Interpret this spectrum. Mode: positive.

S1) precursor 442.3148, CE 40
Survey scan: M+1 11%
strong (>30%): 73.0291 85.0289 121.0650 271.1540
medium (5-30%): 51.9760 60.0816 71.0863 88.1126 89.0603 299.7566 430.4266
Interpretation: Level 3: CAR 17:2;O2 | C24H43NO6 | [M+H]+. Only the carbons, unsaturation and extra oxygens of the chain are known. Elutes at 1.3 min.
Peaks:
- m/z 60.0816 C3H10N+
- m/z 71.0863 C5H11+
- m/z 73.0291 C3H5O2+
- m/z 85.0289 C4H5O2+
- m/z 88.1126 C5H14N+
- m/z 121.0650 C8H9O+
- m/z 271.1540 C14H23O5+

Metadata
Organism or sample type: Mus musculus
Mass spectrometer: Thermo Q Exactive Plus Orbitrap
Sample metadata: method: positive ion mode, reversed phase C18; material: heart; genotype: Fgf21 floxed control (wild type); time: 3 days post-surgery; treatment: transverse aortic constriction; chromatography: Reversed phase; ACQUITY UPLC CSH C18 (100 x 2.1mm,1.7um)
Project: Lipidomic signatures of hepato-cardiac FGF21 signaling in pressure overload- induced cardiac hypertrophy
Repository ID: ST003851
